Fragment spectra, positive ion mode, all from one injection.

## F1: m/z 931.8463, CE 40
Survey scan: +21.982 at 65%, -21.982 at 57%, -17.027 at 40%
67.0550	887	C5H7+
68.0583	205
69.0706	469	C5H9+
70.0739	122
79.0548	309	C6H7+
80.0582	79
81.0704	874	C6H9+
82.0737	239
83.0860	299	C6H11+
84.0893	89
91.0547	122	C7H7+
93.0703	290	C7H9+
94.0736	105
95.0859	691	C7H11+
96.0892	250
97.1015	173	C7H13+
98.1049	64
107.0858	151	C8H11+
108.0891	65
109.1013	255	C8H13+
110.1047	113
121.1012	177	C9H13+
122.1046	93
123.1167	87	C9H15+
135.1166	128	C10H15+
601.5177	101
602.5216	470
603.5248	816	C38H69NO4+•
604.5280	599
605.5404	67
629.5485	82
630.5528	412
631.5565	870	C40H73NO4+•
632.5620	999	C40H74NO4+
633.5714	702	C40H75NO4+•
634.5744	622
Identity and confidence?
Ion formula C58H111N2O6+; adduct and structure open. Another ion of the same compound would help confirm this. (p = 0.91). tR 16.4 min.

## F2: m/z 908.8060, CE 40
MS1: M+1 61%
67.0550	247	C5H7+
69.0706	187	C5H9+
71.0862	477	C5H11+
74.0971	148
79.0548	183	C6H7+
81.0704	202	C6H9+
83.0861	123	C6H11+
85.1017	425	C6H13+
91.0546	223	C7H7+
93.0703	129	C7H9+
95.0859	182	C7H11+
97.1014	71	C7H13+
102.1280	531
105.0701	101	C8H9+
107.0858	67	C8H11+
109.1014	91	C8H13+
117.0699	79	C9H9+
119.0854	67	C9H11+
121.1012	73	C9H13+
129.0700	59	C10H9+
131.0854	79	C10H11+
133.1011	40
135.1167	46	C10H15+
143.0853	41	C11H11+
145.1011	39
159.1168	37
171.1161	42
227.1790	33
293.2249	69
311.2354	86
563.5383	999	C37H71O3+
609.5233	218	C41H69O3+
625.5162	73
626.5181	48	C40H68NO4+
649.5173	106
651.5344	397	C43H71O4+
Annotation?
Ion formula C59H106NO5+; adduct and structure open. Class: Glycerolipids. (p = 0.92). tR 16.3 min.

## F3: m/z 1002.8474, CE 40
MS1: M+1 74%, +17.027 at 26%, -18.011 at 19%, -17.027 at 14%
71.0862	143	C5H11+
79.0548	479	C6H7+
81.0705	708	C6H9+
83.0860	242	C6H11+
85.1014	92	C6H13+
88.1125	186
91.0547	703	C7H7+
93.0703	496	C7H9+
95.0860	554	C7H11+
97.1017	122	C7H13+
102.1280	165
105.0700	386	C8H9+
107.0858	172	C8H11+
109.1014	194	C8H13+
115.0546	89	C9H7+
117.0699	228	C9H9+
119.0857	269	C9H11+
121.1012	237	C9H13+
123.1173	91	C9H15+
129.0698	168	C10H9+
131.0853	240	C10H11+
133.1011	143	C10H13+
135.1168	180	C10H15+
143.0850	99	C11H11+
145.1011	173	C11H13+
157.1011	97	C12H13+
171.1163	104	C13H15+
185.1322	99	C14H17+
577.5184	999	C37H69O4+
653.5480	122
655.5651	293	C43H75O4+
657.5792	480
679.5626	90
681.5777	101
703.5678	160	C47H75O4+
729.5853	238	C49H77O4+
What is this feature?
C65H112NO6+; most likely C65H108O6 as [M+NH4]+. No structure assigned. Class: Glycerolipids. (p = 0.96). tR 16.3 min.

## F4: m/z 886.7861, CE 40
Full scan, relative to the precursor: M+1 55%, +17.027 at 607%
67.0549	583	C5H7+
69.0706	317	C5H9+
71.0963	129
76.0152	151
79.0547	280	C6H7+
81.0705	619	C6H9+
83.0859	244	C6H11+
85.1019	155	C6H13+
91.0546	511	C7H7+
93.0704	205	C7H9+
95.0859	599	C7H11+
97.1018	288	C7H13+
105.0701	348	C8H9+
107.0860	189	C8H11+
109.1019	272	C8H13+
119.0855	205	C9H11+
123.1165	189	C9H15+
133.1011	231	C10H13+
145.1005	165
167.9712	166
257.0471	144
287.2390	209	C20H31O+
354.9123	155
565.5198	999	C36H69O4+
587.5024	197	C38H67O4+
589.5163	450
613.5214	218	C40H69O4+
824.2557	167
867.8459	156
What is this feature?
C56H104NO6+; most likely C56H100O6 as [M+NH4]+. No structure assigned. (p = 0.94). tR 16.2 min.

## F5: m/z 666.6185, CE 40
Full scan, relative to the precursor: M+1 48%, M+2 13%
55.0550	72	C4H7+
57.0706	94	C4H9+
67.0549	161	C5H7+
69.0706	149	C5H9+
71.0863	50	C5H11+
79.0549	59	C6H7+
81.0705	325	C6H9+
83.0863	101	C6H11+
85.1015	31
88.1128	134
91.0547	77	C7H7+
93.0705	117	C7H9+
95.0859	267	C7H11+
97.1018	62	C7H13+
102.1281	311
105.0703	186	C8H9+
107.0857	139	C8H11+
109.1015	223	C8H13+
111.1170	34
119.0857	106	C9H11+
121.1013	110	C9H13+
123.1166	101	C9H15+
133.1008	125	C10H13+
135.1168	193	C10H15+
145.1010	43	C11H13+
147.1167	336	C11H15+
149.1324	89	C11H17+
159.1168	43	C12H15+
161.1325	244	C12H17+
173.1334	33
175.1481	92	C13H19+
189.1643	46	C14H21+
201.1639	49	C15H21+
243.2104	67	C18H27+
311.2950	57	C20H39O2+
369.3509	999	C27H45+
Best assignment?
Ion formula C45H80NO2+; adduct and structure open. Class: Steroids and steroid derivatives. (p = 1.00). tR 16.3 min.

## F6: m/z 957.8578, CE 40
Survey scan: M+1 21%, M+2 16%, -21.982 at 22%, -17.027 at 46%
67.0550	999	C5H7+
68.0584	233
69.0706	470	C5H9+
79.0548	420	C6H7+
80.0581	98
81.0705	915	C6H9+
82.0739	232
83.0861	261	C6H11+
88.1127	93	C5H14N+
91.0548	213	C7H7+
93.0703	430	C7H9+
94.0737	134
95.0859	824	C7H11+
96.0893	251
97.1016	186	C7H13+
105.0703	180	C8H9+
107.0858	219	C8H11+
109.1012	227	C8H13+
110.1047	106
121.1013	171	C9H13+
135.1169	114	C10H15+
600.5053	230
601.5075	344	C38H67NO4+•
602.5134	291	C38H68NO4+
628.5376	230
629.5383	313	C40H71NO4+•
630.5431	281
631.5579	114	C40H73NO4+•
632.5637	228	C40H74NO4+
633.5689	275	C40H75NO4+•
634.5745	157
656.5706	127
657.5712	353	C42H75NO4+•
658.5793	590	C42H76NO4+
659.5870	662	C42H77NO4+•
660.5908	663	C42H78NO4+
What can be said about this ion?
Ion formula C60H113N2O6+; adduct and structure open. Another ion of the same compound would help confirm this. (p = 0.96). tR 16.4 min.

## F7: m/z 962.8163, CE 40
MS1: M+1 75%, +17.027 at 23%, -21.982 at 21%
67.0549	415	C5H7+
69.0705	136	C5H9+
71.0863	79	C5H11+
79.0548	299	C6H7+
81.0705	462	C6H9+
83.0861	76	C6H11+
85.1017	119	C6H13+
88.1125	53
91.0546	299	C7H7+
93.0703	193	C7H9+
95.0859	378	C7H11+
102.1280	650
103.1314	251
105.0704	172	C8H9+
107.0857	64	C8H11+
109.1017	155	C8H13+
117.0701	115	C9H9+
119.0857	139	C9H11+
121.1013	68	C9H13+
123.1167	45	C9H15+
129.0699	90	C10H9+
131.0858	138	C10H11+
133.1011	71	C10H13+
145.1014	61	C11H13+
159.1168	62	C12H15+
171.1173	64	C13H15+
173.1320	44	C13H17+
189.1624	45
227.1773	66
263.2371	53	C18H31O+
293.2261	82	C22H29+
311.2358	102
355.3206	62	C22H43O3+
617.5502	999	C40H73O4+
647.4996	244
665.5551	221	C44H73O4+
What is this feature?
Ion formula C62H108NO6+; adduct and structure open. (p = 0.98). tR 16.1 min.

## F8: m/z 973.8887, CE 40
71.0861	11
72.0814	28
88.1125	999	C5H14N+
89.1158	241
90.0918	52	C4H12NO+
90.1193	13
99.0808	16
116.1071	275	C6H14NO+
117.1104	26
What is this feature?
Ion formula C61H117N2O6+; adduct and structure open. Another ion of the same compound would help confirm this. (p = 0.93). tR 16.1 min.

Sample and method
Organism or sample type: Mus musculus
Mass spectrometer: Thermo Q Exactive Plus Orbitrap
Study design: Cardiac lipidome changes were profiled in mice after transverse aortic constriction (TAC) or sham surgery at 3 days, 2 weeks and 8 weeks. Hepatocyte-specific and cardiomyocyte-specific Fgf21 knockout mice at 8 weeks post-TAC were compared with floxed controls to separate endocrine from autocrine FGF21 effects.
Sample metadata: material: heart; genotype: Fgf21 floxed control (wild type); time: 2 weeks post-surgery; method: positive ion mode, reversed phase C18; treatment: transverse aortic constriction
Dataset: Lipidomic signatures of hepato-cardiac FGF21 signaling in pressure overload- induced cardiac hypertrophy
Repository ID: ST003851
